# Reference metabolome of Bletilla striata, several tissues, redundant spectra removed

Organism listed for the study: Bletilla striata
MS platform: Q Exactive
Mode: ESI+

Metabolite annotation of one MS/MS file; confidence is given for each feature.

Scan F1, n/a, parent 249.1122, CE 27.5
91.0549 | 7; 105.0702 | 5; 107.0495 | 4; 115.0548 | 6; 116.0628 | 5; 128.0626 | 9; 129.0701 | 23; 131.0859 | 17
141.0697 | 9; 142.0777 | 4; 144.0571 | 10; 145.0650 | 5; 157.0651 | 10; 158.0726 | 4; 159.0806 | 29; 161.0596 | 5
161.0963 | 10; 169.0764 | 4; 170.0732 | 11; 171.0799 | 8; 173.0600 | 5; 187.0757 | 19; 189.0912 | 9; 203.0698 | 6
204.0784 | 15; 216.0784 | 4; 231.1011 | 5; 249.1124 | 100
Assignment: Ion formula C14H17O4+; adduct and structure open.

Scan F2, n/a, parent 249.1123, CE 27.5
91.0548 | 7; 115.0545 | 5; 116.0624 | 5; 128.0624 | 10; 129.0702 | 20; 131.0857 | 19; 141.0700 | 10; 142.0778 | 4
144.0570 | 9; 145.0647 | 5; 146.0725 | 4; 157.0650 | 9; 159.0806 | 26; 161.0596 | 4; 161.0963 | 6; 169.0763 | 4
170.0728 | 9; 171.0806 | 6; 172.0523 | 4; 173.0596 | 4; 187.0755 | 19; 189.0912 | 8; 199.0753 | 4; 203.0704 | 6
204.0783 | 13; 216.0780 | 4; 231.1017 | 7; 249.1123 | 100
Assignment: Ion formula C14H17O4+; adduct and structure open.

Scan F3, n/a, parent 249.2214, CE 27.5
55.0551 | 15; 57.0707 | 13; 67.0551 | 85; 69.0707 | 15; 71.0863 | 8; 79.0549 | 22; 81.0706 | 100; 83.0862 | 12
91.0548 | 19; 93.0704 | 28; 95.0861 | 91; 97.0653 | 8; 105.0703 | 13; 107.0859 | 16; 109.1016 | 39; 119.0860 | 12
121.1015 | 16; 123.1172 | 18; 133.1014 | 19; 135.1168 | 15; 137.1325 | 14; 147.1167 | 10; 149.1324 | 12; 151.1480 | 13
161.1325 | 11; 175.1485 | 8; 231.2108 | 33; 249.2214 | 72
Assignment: Ion formula C17H29O+; adduct and structure open.

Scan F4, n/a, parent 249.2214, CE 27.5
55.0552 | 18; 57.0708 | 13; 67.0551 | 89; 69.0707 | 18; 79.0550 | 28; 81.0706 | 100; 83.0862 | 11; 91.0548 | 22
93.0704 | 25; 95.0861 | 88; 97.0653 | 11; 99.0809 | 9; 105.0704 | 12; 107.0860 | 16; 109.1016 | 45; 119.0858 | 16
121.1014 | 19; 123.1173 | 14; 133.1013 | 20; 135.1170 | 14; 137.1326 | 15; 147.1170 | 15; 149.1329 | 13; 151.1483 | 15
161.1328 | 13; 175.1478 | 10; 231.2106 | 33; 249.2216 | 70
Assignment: Ion formula C17H29O+; adduct and structure open.

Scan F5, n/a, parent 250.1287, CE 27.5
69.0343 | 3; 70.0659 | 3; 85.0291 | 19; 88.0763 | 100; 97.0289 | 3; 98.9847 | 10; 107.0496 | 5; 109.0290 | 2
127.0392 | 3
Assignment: Ion C10H20NO6+, likely [M+H]+ of C10H19NO6; structure open.
Structure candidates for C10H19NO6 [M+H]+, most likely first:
2-(hydroxymethyl)-6-morpholin-4-yloxane-3,4,5-triol, OCC1OC(N2CCOCC2)C(O)C(O)C1O (0.09)
N-[3,4,5-trihydroxy-6-(hydroxymethyl)oxan-2-yl]butanamide, CCCC(=O)NC1OC(CO)C(O)C(O)C1O (0.03)
something else (0.88)

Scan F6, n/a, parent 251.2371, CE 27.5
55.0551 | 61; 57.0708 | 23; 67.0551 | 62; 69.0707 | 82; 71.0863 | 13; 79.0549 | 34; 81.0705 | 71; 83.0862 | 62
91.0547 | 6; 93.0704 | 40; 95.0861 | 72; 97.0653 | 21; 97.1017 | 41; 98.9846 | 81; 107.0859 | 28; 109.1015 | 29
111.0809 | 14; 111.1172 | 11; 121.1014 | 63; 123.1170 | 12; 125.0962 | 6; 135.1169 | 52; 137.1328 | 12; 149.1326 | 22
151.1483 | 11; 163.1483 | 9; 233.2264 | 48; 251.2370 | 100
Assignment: Ion formula C17H31O+; adduct and structure open.

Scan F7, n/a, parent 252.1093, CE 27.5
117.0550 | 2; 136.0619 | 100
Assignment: C10H13N5O3, seen as [M+H]+. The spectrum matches Deoxyadenosine, Nc1ncnc2c1ncn2C1CC(O)C(CO)O1 (MSI level 2). Could also be 5'-deoxyadenosine (CC1OC(n2cnc3c(N)ncnc32)C(O)C1O).

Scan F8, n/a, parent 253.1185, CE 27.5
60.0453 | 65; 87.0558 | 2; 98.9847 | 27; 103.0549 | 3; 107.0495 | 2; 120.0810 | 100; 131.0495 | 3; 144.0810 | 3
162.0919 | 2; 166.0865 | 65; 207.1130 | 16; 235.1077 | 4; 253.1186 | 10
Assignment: [M+H]+ of C12H16N2O4: Ser-phe, NC(CO)C(=O)NC(Cc1ccccc1)C(=O)O, or an isomer much like it. Likely class: Carboxylic acids and derivatives.
Structure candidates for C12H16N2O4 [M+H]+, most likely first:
Ser-phe, NC(CO)C(=O)NC(Cc1ccccc1)C(=O)O (0.93)
something else (0.07)

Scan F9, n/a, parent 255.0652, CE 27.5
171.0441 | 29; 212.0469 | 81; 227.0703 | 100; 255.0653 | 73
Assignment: Ion C15H11O4+, likely [M+H]+ of C15H10O4; structure open.
Structure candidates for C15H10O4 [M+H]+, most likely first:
Cymbinodin A, COC1=CC(=O)c2ccc3cccc(O)c3c2C1=O (0.06)
Densiflorol B, COC1=CC(=O)c2c(ccc3cc(O)ccc23)C1=O (0.04)
something else (0.90)

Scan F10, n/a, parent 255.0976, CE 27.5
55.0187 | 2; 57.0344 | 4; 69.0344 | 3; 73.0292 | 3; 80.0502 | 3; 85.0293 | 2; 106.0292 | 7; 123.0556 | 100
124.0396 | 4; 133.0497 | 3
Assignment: [M]+, C11H15N2O5, NC(=O)c1ccc[n+](C2OC(CO)C(O)C2O)c1, Nicotinamide riboside [level 2] A positional isomer or stereoisomer could give the same spectrum.

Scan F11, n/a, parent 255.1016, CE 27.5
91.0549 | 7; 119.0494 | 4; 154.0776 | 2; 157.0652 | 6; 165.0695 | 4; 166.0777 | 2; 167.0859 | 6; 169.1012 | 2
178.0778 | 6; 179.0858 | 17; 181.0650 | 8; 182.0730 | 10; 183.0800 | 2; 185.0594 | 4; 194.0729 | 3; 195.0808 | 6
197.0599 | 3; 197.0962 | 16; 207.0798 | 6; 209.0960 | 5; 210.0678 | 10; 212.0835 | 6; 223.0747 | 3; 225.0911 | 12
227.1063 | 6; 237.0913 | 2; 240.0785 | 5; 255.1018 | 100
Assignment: Ion formula C16H15O3+; adduct and structure open.

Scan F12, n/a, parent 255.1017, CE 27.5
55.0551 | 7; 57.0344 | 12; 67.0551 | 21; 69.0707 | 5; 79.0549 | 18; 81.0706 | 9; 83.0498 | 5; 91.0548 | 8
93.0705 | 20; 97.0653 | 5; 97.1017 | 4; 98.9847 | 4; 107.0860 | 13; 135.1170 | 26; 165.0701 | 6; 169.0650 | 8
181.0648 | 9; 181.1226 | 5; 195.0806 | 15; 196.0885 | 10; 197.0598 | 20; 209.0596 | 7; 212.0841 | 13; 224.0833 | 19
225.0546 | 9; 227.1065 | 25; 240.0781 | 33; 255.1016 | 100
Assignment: Ion formula C16H15O3+; adduct and structure open.

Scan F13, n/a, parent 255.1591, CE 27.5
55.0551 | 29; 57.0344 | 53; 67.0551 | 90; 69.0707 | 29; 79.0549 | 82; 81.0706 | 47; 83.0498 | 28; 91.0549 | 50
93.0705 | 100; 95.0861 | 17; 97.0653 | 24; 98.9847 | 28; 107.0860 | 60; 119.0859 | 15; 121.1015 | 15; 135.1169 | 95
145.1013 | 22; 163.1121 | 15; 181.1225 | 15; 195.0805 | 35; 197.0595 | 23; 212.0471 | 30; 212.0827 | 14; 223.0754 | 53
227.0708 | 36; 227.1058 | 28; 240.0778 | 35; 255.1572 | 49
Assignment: Ion formula C14H23O4+; adduct and structure open.

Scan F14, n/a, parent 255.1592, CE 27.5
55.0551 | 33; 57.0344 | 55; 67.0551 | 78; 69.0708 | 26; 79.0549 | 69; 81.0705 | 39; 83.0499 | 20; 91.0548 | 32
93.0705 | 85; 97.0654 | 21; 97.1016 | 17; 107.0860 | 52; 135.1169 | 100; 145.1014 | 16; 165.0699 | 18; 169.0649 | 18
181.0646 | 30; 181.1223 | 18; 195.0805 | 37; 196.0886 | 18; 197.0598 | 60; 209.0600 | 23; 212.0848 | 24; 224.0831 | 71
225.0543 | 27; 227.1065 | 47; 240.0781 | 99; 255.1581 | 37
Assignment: Ion formula C14H23O4+; adduct and structure open.

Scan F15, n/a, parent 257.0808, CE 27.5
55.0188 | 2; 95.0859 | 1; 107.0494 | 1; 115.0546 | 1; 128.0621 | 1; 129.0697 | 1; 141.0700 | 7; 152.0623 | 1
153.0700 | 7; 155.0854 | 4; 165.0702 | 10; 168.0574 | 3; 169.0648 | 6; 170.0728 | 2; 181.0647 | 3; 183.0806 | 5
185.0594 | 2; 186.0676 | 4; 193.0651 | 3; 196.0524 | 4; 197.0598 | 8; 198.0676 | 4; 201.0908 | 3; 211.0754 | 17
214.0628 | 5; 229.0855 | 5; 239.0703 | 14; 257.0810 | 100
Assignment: Ion formula C15H13O4+; adduct and structure open.

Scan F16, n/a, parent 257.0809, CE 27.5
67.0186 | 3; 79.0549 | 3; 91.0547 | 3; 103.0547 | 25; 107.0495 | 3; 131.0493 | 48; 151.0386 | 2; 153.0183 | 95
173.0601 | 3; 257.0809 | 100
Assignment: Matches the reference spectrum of Pinocembrin. Formula C15H12O4, ion [M+H]+, structure O=C1CC(c2ccccc2)Oc2cc(O)cc(O)c21. A positional isomer or stereoisomer could give the same spectrum.

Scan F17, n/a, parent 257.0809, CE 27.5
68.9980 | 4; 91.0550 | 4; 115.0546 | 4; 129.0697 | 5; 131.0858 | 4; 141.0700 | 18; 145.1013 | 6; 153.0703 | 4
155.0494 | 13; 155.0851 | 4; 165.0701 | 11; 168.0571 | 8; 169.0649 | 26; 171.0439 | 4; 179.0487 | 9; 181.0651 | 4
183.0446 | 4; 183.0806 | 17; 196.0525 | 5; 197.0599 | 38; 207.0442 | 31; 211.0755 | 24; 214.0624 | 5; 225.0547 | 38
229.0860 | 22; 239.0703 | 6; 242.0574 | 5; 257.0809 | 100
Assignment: Ion C15H13O4+, likely [M+H]+ of C15H12O4; structure open.

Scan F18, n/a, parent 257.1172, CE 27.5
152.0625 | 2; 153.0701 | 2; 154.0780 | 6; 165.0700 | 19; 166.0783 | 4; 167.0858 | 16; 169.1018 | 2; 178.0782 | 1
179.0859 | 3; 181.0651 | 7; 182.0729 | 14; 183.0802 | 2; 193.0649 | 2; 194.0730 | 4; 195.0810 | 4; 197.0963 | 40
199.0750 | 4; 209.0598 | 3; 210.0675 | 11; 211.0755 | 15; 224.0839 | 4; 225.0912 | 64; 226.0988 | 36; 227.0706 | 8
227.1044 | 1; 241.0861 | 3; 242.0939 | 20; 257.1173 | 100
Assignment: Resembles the [M+H]+ spectrum of 3,4,6-trimethoxyphenanthrene-2,7-diol (COc1cc2c(ccc3cc(O)c(OC)c(OC)c32)cc1O, m/z 301.1071); the precursor differs by -CO2. Likely C16H16O3, observed as [M+H]+. Most simply a carboxyl group missing, position undetermined. Treat the relationship as a lead only.

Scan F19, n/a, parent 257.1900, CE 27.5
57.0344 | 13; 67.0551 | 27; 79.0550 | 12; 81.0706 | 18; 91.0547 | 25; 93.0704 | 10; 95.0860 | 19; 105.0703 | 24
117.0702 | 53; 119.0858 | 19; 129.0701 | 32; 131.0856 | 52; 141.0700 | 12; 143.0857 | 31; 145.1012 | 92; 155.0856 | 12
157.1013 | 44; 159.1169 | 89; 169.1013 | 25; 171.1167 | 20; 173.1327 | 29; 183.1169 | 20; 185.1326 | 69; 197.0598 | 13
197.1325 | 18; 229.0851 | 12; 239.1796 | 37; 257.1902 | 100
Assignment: Ion formula C18H25O+; adduct and structure open.

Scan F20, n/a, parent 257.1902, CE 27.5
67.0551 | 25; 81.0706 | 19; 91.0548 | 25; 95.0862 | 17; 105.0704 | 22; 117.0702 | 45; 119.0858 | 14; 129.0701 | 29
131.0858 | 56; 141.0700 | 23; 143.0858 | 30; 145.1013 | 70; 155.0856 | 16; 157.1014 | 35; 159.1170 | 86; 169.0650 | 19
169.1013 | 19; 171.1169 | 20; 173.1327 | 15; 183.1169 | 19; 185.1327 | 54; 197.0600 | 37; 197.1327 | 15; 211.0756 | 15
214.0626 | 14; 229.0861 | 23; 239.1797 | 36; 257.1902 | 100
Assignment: Ion formula C18H25O+; adduct and structure open.

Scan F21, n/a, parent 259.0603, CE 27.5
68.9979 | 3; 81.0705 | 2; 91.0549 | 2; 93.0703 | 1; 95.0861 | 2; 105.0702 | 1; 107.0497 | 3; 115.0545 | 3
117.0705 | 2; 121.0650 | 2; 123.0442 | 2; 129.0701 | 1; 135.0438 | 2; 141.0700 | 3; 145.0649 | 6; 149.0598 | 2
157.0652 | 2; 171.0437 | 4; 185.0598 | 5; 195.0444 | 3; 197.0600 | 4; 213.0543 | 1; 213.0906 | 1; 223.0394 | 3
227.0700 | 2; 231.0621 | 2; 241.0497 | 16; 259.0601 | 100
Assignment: Ion C14H11O5+, likely [M+H]+ of C14H10O5; structure open.
Structure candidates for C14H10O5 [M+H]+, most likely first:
Alternariol, Cc1cc(O)cc2oc(=O)c3c(O)cc(O)cc3c12 (0.14)
something else (0.86)

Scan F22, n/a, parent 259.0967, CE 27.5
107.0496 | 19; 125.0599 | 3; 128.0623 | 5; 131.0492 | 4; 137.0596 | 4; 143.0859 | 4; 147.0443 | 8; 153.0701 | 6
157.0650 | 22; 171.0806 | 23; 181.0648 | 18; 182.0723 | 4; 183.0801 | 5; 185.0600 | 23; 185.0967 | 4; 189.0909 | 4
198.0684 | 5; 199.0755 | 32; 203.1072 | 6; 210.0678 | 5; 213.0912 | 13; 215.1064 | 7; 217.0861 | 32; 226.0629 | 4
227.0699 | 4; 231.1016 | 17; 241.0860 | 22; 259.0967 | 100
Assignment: Ion formula C15H15O4+; adduct and structure open.
